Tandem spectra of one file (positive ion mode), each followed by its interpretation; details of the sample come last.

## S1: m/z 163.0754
79.0546 1
91.0543 3 C7H7+
93.0700 2 C7H9+
95.0493 1
105.0337 45 C7H5O+
105.0699 1
107.0492 1
107.0857 4 C8H11+
109.0648 1
115.0544 1
117.0700 13 C9H9+
119.0493 49 C8H7O+
119.0857 1
121.0649 2
121.1013 2
131.0497 1
135.0804 2 C9H11O+
135.1171 1
139.9825 2
145.0650 42 C10H9O+
145.1013 3
163.0756 100 C10H11O2+ (precursor)
Call: Composition C10H11O2+; not identified further. Confidence 1.00. Retention 209 s.

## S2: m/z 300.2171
57.0340 1
60.0813 11 C3H10N+
69.0703 10 C5H9+
81.0700 1
85.0286 100 C4H5O2+
95.0856 1
111.1169 10 C8H15+
121.1013 2
139.1118 16 C9H15O+
144.1019 3
157.1228 1
171.0655 3
241.1437 15 C13H21O4+
255.1129 3
300.2172 38 C16H30NO4+ (precursor)
Call: CAR 9:1, C16H29NO4, [M+H]+; acylcarnitine by its class-specific fragments. Retention 199 s.

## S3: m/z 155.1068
55.0548 21 C4H7+
67.0546 39 C5H7+
69.0339 8 C4H5O+
69.0703 8 C5H9+
71.0495 24 C4H7O+
71.0859 42 C5H11+
81.0337 7 C5H5O+
81.0701 7 C6H9+
85.0286 35 C4H5O2+
91.0544 9 C7H7+
93.0700 19 C7H9+
95.0493 22 C6H7O+
95.0856 100 C7H11+
99.0442 7 C5H7O2+
99.0805 22 C6H11O+
101.0598 4 C5H9O2+
109.1013 45 C8H13+
113.0598 7 C6H9O2+
119.0856 12 C9H11+
127.1118 12 C8H15O+
137.0962 12 C9H13O+
155.1067 9 C9H15O2+ (precursor)
Call: Composition C9H15O2+; not identified further. Confidence 1.00. Retention 208 s.

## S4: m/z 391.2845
85.0286 18 C4H5O2+
95.0858 11 C7H11+
107.0856 10 C8H11+
109.0644 11 C7H9O+
119.0853 14 C9H11+
123.0804 12 C8H11O+
133.1016 15 C10H13+
145.1014 20 C11H13+
147.1172 11 C11H15+
149.0238 100 C8H5O3+
159.1167 16 C12H15+
161.1327 11 C12H17+
163.1116 12 C11H15O+
167.0342 12 C8H7O4+
173.1329 27 C13H17+
225.1627 13
235.0942 25
275.1252 15
337.2533 31 C24H33O+
355.2629 73 C24H35O2+
373.2022 13
373.2776 14
Call: Composition C24H39O4+; not identified further. Confidence 0.99. Retention 213 s.

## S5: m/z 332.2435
60.0813 12 C3H10N+
69.0703 3
85.0287 100 C4H5O2+
103.0391 4 C4H7O3+
135.1170 4
144.1021 4
145.0497 10 C6H9O4+
153.1276 5 C10H17O+
171.1380 1
255.1594 4 C14H23O4+
273.1698 3
332.2437 62 C17H34NO5+ (precursor)
Call: Fragments are those of a acylcarnitine. Mass fits CAR 10:0;O, C17H33NO5, as [M+H]+. Retention 209 s.

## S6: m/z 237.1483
69.0338 6 C4H5O+
71.0495 13 C4H7O+
81.0701 7 C6H9+
93.0701 9 C7H9+
95.0491 6 C6H7O+
95.0855 13 C7H11+
99.0805 24 C6H11O+
107.0854 6 C8H11+
109.0649 8 C7H9O+
121.0646 7 C8H9O+
121.1012 7 C9H13+
123.0805 16 C8H11O+
127.1120 16 C8H15O+
135.0802 5 C9H11O+
137.0597 6 C8H9O2+
139.0754 71 C8H11O2+
149.0965 12 C10H13O+
151.0755 44 C9H11O2+
173.1329 7 C13H17+
191.1428 5 C13H19O+
219.1380 26 C14H19O2+
237.1476 100 C14H21O3+ (precursor)
Call: Composition C14H21O3+; not identified further. Confidence 1.00. Retention 196 s.

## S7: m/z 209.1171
69.0340 30 C4H5O+
71.0496 47 C4H7O+
79.0545 27 C6H7+
81.0702 42 C6H9+
93.0700 57 C7H9+
95.0857 68 C7H11+
99.0442 28 C5H7O2+
107.0856 67 C8H11+
119.0857 27 C9H11+
121.0648 29 C8H9O+
121.1014 48 C9H13+
123.0805 63 C8H11O+
125.0600 56 C7H9O2+
133.1012 42 C10H13+
135.1171 49 C10H15+
145.1014 50 C11H13+
149.0602 27 C9H9O2+
151.1120 100 C10H15O+
163.1121 76 C11H15O+
173.1324 27
191.1433 39
209.1178 47 C12H17O3+ (precursor)
Call: Composition C12H17O3+; not identified further. Confidence 1.00. Retention 207 s.

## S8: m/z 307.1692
81.0700 5 C6H9+
95.0855 5 C7H11+
105.0701 4 C8H9+
107.0492 100 C7H7O+
121.0647 11 C8H9O+
123.0804 6 C8H11O+
131.0493 64 C9H7O+
133.0650 38 C9H9O+
135.0803 5 C9H11O+
147.0806 21 C10H11O+
159.0806 32 C11H11O+
161.0966 6 C11H13O+
173.0963 60 C12H13O+
181.0499 5
187.1119 34 C13H15O+
189.1277 8 C13H17O+
201.0910 7 C13H13O2+
213.1274 25 C15H17O+
271.1701 5
279.0851 7
289.1796 9
307.1668 24 C21H23O2+ (precursor)
Call: Composition C21H23O2+; not identified further. Confidence 0.98. Retention 203 s.

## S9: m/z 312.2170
57.0340 1
60.0813 12 C3H10N+
67.0547 4 C5H7+
81.0702 3
85.0287 100 C4H5O2+
91.0543 1
93.0702 1
105.0702 2
107.0857 2
109.1014 8 C8H13+
123.1170 2
125.0962 2
126.0995 1
133.1013 7 C10H13+
144.1020 3
151.1120 6 C10H15O+
157.0497 1
177.0549 1
253.1440 5 C14H21O4+
312.2174 44 C17H30NO4+ (precursor)
Call: Level 3: CAR 10:2 | C17H29NO4 | [M+H]+. Retention 214 s.

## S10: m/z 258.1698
55.0548 3
67.0546 3
69.0339 3
71.0496 3
85.0286 7 C4H5O2+
86.0602 46 C4H8NO+
87.0442 8 C4H7O2+
91.0543 2
93.0701 8 C7H9+
95.0857 37 C7H11+
99.0442 2
101.0599 3
104.0707 36 C4H10NO2+
109.1013 19 C8H13+
113.0599 5 C6H9O2+
119.0857 15 C9H11+
127.1121 2
137.0962 21 C9H13O+
155.1068 100 C9H15O2+
222.1488 3
240.1599 7 C13H22NO3+
258.1701 11 C13H24NO4+ (precursor)
Call: Ion C13H24NO4+, likely [M+H]+ of C13H23NO4; structure open. Confidence 0.89. Retention 195 s.

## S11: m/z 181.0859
55.0184 3
69.0339 2
71.0496 5 C4H7O+
79.0546 6 C6H7+
91.0543 3
93.0701 15 C7H9+
95.0492 6 C6H7O+
97.0651 3
99.0442 40 C5H7O2+
107.0493 8 C7H7O+
107.0857 21 C8H11+
117.0699 5 C9H9+
119.0857 2
121.0649 23 C8H9O+
121.1013 27
135.0806 100 C9H11O+
135.1165 5
145.1014 2
163.0756 46 C10H11O2+
163.1120 9
171.0657 2
181.0862 37 C10H13O3+ (precursor)
Call: Composition C10H13O3+; not identified further. Confidence 1.00. Retention 211 s.

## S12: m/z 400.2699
60.0814 15 C3H10N+
69.0705 8 C5H9+
71.0860 3 C5H11+
79.0545 6 C6H7+
81.0701 13 C6H9+
83.0856 4 C6H11+
85.0286 24 C4H5O2+
93.0699 5 C7H9+
95.0858 16 C7H11+
99.0805 4 C6H11O+
107.0854 6 C8H11+
109.1013 4 C8H13+
119.0856 8 C9H11+
123.0806 3 C8H11O+
133.1015 4 C10H13+
135.1172 12 C10H15+
144.1025 6 C7H14NO2+
153.1278 10 C10H17O+
161.1329 16 C12H17+
179.1432 8 C12H19O+
197.1546 4 C12H21O2+
400.2701 100 C21H38NO6+ (precursor)
Call: acylcarnitine; CAR 14:2;O2; C21H37NO6; [M+H]+. Retention 215 s.

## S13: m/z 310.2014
60.0813 6 C3H10N+
79.0545 3
81.0701 4 C6H9+
85.0286 100 C4H5O2+
93.0699 5 C7H9+
103.0389 2
105.0700 4 C8H9+
107.0855 2
121.1012 11 C9H13+
131.0856 4
144.1019 3
149.0962 6 C10H13O+
156.0117 1
156.0769 2
157.0498 5 C7H9O4+
167.1069 3
251.1281 12 C14H19O4+
310.2015 38 C17H28NO4+ (precursor)
Call: Fragments are those of a acylcarnitine. Mass fits CAR 10:3, C17H27NO4, as [M+H]+. Retention 198 s.

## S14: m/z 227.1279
55.0550 12 C4H7+
67.0547 19 C5H7+
69.0703 9 C5H9+
71.0497 8 C4H7O+
79.0548 10 C6H7+
81.0703 10 C6H9+
83.0857 9 C6H11+
93.0702 18 C7H9+
95.0858 16 C7H11+
97.1013 18 C7H13+
107.0858 26 C8H11+
109.1015 16 C8H13+
121.1014 10 C9H13+
125.0963 43 C8H13O+
135.1169 29 C10H15+
145.1013 12 C11H13+
163.1120 43 C11H15O+
181.1225 10 C11H17O2+
189.1124 17 C9H17O4+
201.0799 18
209.1162 8
227.1280 100 C12H19O4+ (precursor)
Call: Ion C12H19O4+, likely [M+H]+ of C12H18O4; structure open. Confidence 0.88. Retention 207 s.
Structure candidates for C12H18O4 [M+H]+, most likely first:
  C#CCOC(=O)CCCCCCCC(=O)O (in silico), p=13%
  not listed, p=87%

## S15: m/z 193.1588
81.0702 9 C6H9+
91.0543 4
93.0700 14 C7H9+
95.0856 9 C7H11+
99.0442 4
105.0700 13 C8H9+
107.0857 25 C8H11+
109.0649 5 C7H9O+
109.1015 5 C8H13+
111.0804 5 C7H11O+
119.0857 24 C9H11+
121.1013 7 C9H13+
123.0806 11 C8H11O+
123.1169 6 C9H15+
133.1013 57 C10H13+
135.1169 100 C10H15+
137.0962 15 C9H13O+
147.1170 13 C11H15+
151.1120 5 C10H15O+
175.1128 7
175.1484 61 C13H19+
193.1588 76 C13H21O+ (precursor)
Call: Ion C13H21O+, likely [M+H]+ of C13H20O; structure open. Confidence 0.78. Retention 216 s.
Structure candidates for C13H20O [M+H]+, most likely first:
  Ionone, CC(=O)C=CC1C(C)=CCCC1(C)C, p=10%
  1-(3-methyl-6-prop-1-en-2-ylcyclohex-2-en-1-yl)propan-2-one, C=C(C)C1CCC(C)=CC1CC(C)=O, p=5%
  pseudoionone, CC(=O)C=CC=C(C)CCC=C(C)C, p=4%
  not listed, p=81%

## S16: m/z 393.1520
52.9868 1
69.9835 1
70.9901 1
72.0814 1
89.0598 3 C4H9O2+
107.0854 1 C8H11+
119.0859 1
129.0523 24 C4H10NaO3+
133.0862 2 C6H13O3+
149.0600 1
163.1116 1 C11H15O+
208.0103 1
219.0303 1
259.1468 1
277.0686 25 C12H14NaO6+
285.7195 1
350.2390 1
375.2155 2
393.1521 100 C18H26NaO8+ (precursor)
Call: Ion C18H26NaO8+, likely [M+Na]+ of C18H26O8; structure open. Likely class: Benzene and substituted derivatives. Confidence 0.95. Retention 196 s.
Structure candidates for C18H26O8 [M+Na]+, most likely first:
  CCOCCOCCOC(=O)c1ccccc1C(=O)OCCOCCO (in silico), p=18%
  not listed, p=82%

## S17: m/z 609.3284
87.0440 5 C4H7O2+
89.0597 6
115.8773 3
133.0859 5
180.1014 4 C10H14NO2+
271.1433 4
299.1393 19 C17H19N2O3+
301.1558 7 C17H21N2O3+
331.1667 11 C18H23N2O4+
343.1654 15 C19H23N2O4+
344.1729 13 C19H24N2O4+•
348.2079 3
359.1607 37 C19H23N2O5+
360.1701 5 C22H22N3O2+
394.2137 5 C23H28N3O3+
438.2039 7 C24H28N3O5+
466.2349 100 C26H32N3O5+
467.2414 28 C26H33N3O5+•
468.2496 15 C26H34N3O5+
484.2453 4
485.2496 5
591.3162 20
Call: Ion C33H45N4O7+, likely [M+H]+ of C33H44N4O7; structure open. Likely class: Tetrapyrroles and derivatives. Confidence 0.95. Retention 194 s.

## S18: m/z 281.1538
105.0701 2
107.0492 100 C7H7O+
121.0649 9 C8H9O+
133.0649 81 C9H9O+
135.0805 1
145.0649 5 C10H9O+
147.0805 46 C10H11O+
149.0964 1
159.0805 2
159.1169 1
161.0962 9 C11H13O+
173.0961 4
187.1118 44 C13H15O+
263.1436 1
281.1529 14 C19H21O2+ (precursor)
Call: Composition C19H21O2+; not identified further. Confidence 0.98. Retention 196 s.

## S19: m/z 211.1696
55.0548 11 C4H7+
71.0495 22 C4H7O+
81.0339 11 C5H5O+
81.0702 16 C6H9+
83.0858 15 C6H11+
85.0650 19 C5H9O+
93.0702 13 C7H9+
95.0857 20 C7H11+
99.0442 100 C5H7O2+
101.0598 10 C5H9O2+
105.0700 13 C8H9+
107.0857 13 C8H11+
119.0857 20
125.0962 31 C8H13O+
133.1013 39 C10H13+
135.1169 64 C10H15+
141.0911 19 C8H13O2+
175.1121 11
175.1484 42 C13H19+
193.1198 11
193.1578 11
211.1698 11 C13H23O2+ (precursor)
Call: Ion C13H23O2+, likely [M+H]+ of C13H22O2; structure open. Confidence 0.96. Retention 215 s.

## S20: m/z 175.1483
55.0548 2
67.0545 1
69.0703 6 C5H9+
81.0701 10 C6H9+
83.0857 2
91.0543 3 C7H7+
93.0700 3 C7H9+
95.0856 8 C7H11+
105.0700 13 C8H9+
107.0856 5 C8H11+
117.0699 1
119.0857 38 C9H11+
121.1013 1
131.0856 2
133.1013 50 C10H13+
145.1012 1
146.1090 1
147.1169 10 C11H15+
157.1014 3
160.1250 2
173.1325 1
175.1483 100 C13H19+ (precursor)
Call: Composition C13H19+; not identified further. Confidence 1.00. Retention 216 s.

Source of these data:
Species: Homo sapiens
Acquired on: Q Exactive
Study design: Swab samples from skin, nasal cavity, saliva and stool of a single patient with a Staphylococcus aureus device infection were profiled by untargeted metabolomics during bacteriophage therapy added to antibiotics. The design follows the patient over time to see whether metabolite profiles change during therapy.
Sample metadata: time: day 10; extract: ethanol-water (9:1); clinical group: Staphylococcus aureus device infection; method: C18 reverse phase, positive ESI, Q Exactive; treatment: bacteriophage therapy with antibiotics; material: feces swab
Dataset: Bacteriophage
